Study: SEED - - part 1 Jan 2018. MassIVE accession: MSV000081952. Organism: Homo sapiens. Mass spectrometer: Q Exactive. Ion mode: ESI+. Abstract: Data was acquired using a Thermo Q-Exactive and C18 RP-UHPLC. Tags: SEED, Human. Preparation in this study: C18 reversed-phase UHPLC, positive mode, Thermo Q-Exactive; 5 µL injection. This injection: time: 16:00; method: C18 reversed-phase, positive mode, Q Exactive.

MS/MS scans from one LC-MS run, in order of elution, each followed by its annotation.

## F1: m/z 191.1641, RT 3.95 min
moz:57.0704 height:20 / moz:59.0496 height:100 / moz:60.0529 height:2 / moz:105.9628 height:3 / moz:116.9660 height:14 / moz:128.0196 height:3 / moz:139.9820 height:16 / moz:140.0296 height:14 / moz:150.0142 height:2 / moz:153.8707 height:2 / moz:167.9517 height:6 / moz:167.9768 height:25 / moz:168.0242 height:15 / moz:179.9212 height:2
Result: Ion C10H23O3+, likely [M+H]+ of C10H22O3; structure open. Confidence 0.98.
Assigned peaks: 57.0704 C4H9+; 59.0496 C3H7O+
Structure candidates for C10H22O3 [M+H]+, most likely first: 21% 1-(1-butoxypropan-2-yloxy)propan-2-ol, CCCCOCC(C)OCC(C)O; 5% 3-(3-butoxypropoxy)propan-1-ol, CCCCOCCCOCCCO (in silico); 4% 2-(2-butoxypropoxy)propan-1-ol, CCCCOC(C)COC(C)CO; 70% something else

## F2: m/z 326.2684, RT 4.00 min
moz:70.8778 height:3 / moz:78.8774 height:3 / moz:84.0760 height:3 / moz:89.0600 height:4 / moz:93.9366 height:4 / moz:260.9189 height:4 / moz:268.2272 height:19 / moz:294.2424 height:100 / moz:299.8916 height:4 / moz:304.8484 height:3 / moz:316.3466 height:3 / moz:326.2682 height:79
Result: Ion formula C19H36NO3+; adduct and structure open. Confidence 0.97.
Assigned peaks: 268.2272 C16H30NO2+ loss of C3H6O; 294.2424 C18H32NO2+ loss of CH4O; 326.2682 C19H36NO3+ precursor

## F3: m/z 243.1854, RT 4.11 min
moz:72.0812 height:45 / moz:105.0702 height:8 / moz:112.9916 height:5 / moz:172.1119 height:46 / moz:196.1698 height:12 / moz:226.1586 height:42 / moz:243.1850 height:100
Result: Ion C16H23N2+, likely [M+H]+ of C16H22N2; structure open. Confidence 0.90.
Assigned peaks: 72.0812 C4H10N+; 105.0702 C8H9+; 172.1119 C12H14N+ loss of C4H9N; 226.1586 C16H20N+ loss of NH3; 243.1850 C16H23N2+ precursor

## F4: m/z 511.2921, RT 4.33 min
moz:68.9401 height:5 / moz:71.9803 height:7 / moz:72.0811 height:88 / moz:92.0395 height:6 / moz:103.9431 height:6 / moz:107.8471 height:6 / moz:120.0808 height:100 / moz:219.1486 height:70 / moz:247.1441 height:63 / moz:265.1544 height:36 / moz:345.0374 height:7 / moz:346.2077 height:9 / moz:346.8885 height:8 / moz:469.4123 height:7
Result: Ion C28H39N4O5+, likely [M+H]+ of C28H38N4O5; structure open. Class: Polypeptides. Confidence 0.97.
Assigned peaks: 72.0811 C4H10N+; 120.0808 C8H10N+; 219.1486 C13H19N2O+; 247.1441 C14H19N2O2+; 265.1544 C14H21N2O3+
Structure candidates for C28H38N4O5 [M+H]+, most likely first: 20% CC(C)C(N)C(=O)NC(Cc1ccccc1)C(=O)NC(Cc1ccccc1)C(=O)NC(C(=O)O)C(C)C (in silico); 5% Bilaid A, CC(C)C(NC(=O)C(N)Cc1ccccc1)C(=O)NC(C(=O)NC(Cc1ccccc1)C(=O)O)C(C)C; 75% something else

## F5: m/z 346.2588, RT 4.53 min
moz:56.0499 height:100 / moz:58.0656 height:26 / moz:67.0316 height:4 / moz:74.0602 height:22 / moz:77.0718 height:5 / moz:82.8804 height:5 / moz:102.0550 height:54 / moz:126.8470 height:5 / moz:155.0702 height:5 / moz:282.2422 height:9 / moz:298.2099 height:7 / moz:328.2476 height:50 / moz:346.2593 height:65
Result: Ion C18H36NO5+, likely [M+H]+ of C18H35NO5; structure open. Confidence 0.94.
Assigned peaks: 56.0499 C3H6N+; 58.0656 C3H8N+; 74.0602 C3H8NO+; 102.0550 C4H8NO2+; 155.0702 C8H11O3+; 282.2422 C17H32NO2+ loss of CH2O2 + H2O; 328.2476 C18H34NO4+ loss of H2O; 346.2593 C18H36NO5+ precursor

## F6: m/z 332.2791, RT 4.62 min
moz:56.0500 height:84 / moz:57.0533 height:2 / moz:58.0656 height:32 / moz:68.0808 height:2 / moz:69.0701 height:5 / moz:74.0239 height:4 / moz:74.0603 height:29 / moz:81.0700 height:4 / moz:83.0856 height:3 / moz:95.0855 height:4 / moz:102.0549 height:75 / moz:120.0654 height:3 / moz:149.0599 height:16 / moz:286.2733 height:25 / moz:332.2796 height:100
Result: Ion C18H38NO4+, likely [M+H]+ of C18H37NO4; structure open. Confidence 0.87.
Assigned peaks: 56.0500 C3H6N+; 58.0656 C3H8N+; 69.0701 C5H9+; 74.0239 C2H4NO2+; 74.0603 C3H8NO+; 81.0700 C6H9+; 95.0855 C7H11+; 102.0549 C4H8NO2+; 286.2733 C17H36NO2+ loss of CH2O2; 332.2796 C18H38NO4+ precursor

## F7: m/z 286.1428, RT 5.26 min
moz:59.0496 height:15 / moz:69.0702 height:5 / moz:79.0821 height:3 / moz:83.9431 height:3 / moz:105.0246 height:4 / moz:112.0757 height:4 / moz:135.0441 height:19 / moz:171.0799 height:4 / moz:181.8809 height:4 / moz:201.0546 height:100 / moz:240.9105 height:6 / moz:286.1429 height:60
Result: Ion formula C17H20NO3+; adduct and structure open. Confidence 1.00.
Assigned peaks: 59.0496 C3H7O+; 69.0702 C5H9+; 112.0757 C6H10NO+; 135.0441 C8H7O2+; 171.0799 C12H11O+; 201.0546 C12H9O3+ loss of C5H11N; 286.1429 C17H20NO3+ precursor

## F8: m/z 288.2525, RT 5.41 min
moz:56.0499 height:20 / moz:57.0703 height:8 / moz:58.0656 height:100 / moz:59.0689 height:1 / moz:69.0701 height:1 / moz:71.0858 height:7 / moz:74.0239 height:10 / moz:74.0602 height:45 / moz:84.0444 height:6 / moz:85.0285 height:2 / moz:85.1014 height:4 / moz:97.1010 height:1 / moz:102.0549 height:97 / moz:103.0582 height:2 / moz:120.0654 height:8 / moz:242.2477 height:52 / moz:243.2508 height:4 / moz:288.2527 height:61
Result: Ion C16H34NO3+, likely [M+H]+ of C16H33NO3; structure open. Class: Carboxylic acids and derivatives. Confidence 0.95.
Assigned peaks: 56.0499 C3H6N+; 57.0703 C4H9+; 58.0656 C3H8N+; 71.0858 C5H11+; 74.0239 C2H4NO2+; 74.0602 C3H8NO+; 84.0444 C4H6NO+; 102.0549 C4H8NO2+; 120.0654 C4H10NO3+; 242.2477 C15H32NO+ loss of CH2O2; 288.2527 C16H34NO3+ precursor

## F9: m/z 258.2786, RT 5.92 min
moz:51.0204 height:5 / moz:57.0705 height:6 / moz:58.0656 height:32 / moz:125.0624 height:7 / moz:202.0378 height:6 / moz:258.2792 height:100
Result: Ion formula C16H36NO+; adduct and structure open. Confidence 0.95.
Assigned peaks: 57.0705 C4H9+; 58.0656 C3H8N+; 258.2792 C16H36NO+ precursor

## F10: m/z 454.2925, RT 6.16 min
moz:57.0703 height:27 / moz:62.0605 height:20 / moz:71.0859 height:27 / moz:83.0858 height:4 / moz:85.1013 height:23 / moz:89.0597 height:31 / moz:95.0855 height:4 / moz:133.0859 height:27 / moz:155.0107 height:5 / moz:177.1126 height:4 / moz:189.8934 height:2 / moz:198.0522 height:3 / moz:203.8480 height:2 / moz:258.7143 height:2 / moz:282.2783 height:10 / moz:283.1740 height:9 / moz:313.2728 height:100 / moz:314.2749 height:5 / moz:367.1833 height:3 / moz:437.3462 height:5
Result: Lipid: LPE 16:0 (C21H44NO7P, [M+H]+). Branching and the place of the chain on the backbone are not determined.
Assigned peaks: 57.0703 C4H9+; 62.0605 C2H8NO+; 71.0859 C5H11+; 85.1013 C6H13+; 89.0597 C4H9O2+; 133.0859 C6H13O3+; 155.0107 C3H8O5P+; 177.1126 C8H17O4+; 282.2783 C18H36NO+; 313.2728 C19H37O3+

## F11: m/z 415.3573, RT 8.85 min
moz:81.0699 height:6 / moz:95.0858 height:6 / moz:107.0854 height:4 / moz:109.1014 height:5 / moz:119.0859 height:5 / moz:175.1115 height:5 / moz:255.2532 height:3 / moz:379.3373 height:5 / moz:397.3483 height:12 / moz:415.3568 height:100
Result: Ion formula C28H47O2+; adduct and structure open. Confidence 1.00.
Assigned peaks: 81.0699 C6H9+; 95.0858 C7H11+; 107.0854 C8H11+; 109.1014 C8H13+; 119.0859 C9H11+; 175.1115 C12H15O+; 379.3373 C28H43+ loss of 2 H2O; 397.3483 C28H45O+ loss of H2O; 415.3568 C28H47O2+ precursor

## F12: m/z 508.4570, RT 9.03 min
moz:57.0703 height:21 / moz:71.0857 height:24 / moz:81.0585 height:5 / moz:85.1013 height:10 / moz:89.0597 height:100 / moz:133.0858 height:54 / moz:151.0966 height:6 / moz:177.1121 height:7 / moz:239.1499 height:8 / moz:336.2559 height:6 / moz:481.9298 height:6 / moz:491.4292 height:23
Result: Ion C28H62NO6+, likely [M+NH4]+ of C28H58O6; structure open. Confidence 0.91.
Assigned peaks: 57.0703 C4H9+; 71.0857 C5H11+; 85.1013 C6H13+; 151.0966 C6H15O4+; 239.1499 C10H23O6+; 491.4292 C28H59O6+ loss of NH3
Structure candidates for C28H58O6 [M+NH4]+, most likely first: 49% 2-[2-[2-[2-(2-octadecoxyethoxy)ethoxy]ethoxy]ethoxy]ethanol, CCCCCCCCCCCCCCCCCCOCCOCCOCCOCCOCCO; 51% something else

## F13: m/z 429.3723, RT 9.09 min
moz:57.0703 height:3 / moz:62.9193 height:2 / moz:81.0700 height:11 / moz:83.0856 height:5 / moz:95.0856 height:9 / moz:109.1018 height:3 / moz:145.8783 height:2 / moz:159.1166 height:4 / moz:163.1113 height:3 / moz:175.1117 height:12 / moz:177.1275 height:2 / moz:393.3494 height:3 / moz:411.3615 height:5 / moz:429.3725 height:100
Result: Ion formula C29H49O2+; adduct and structure open. Class: Steroids and steroid derivatives. Confidence 1.00.
Assigned peaks: 57.0703 C4H9+; 81.0700 C6H9+; 83.0856 C6H11+; 95.0856 C7H11+; 109.1018 C8H13+; 159.1166 C12H15+; 163.1113 C11H15O+; 175.1117 C12H15O+; 177.1275 C12H17O+; 411.3615 C29H47O+ loss of H2O; 429.3725 C29H49O2+ precursor
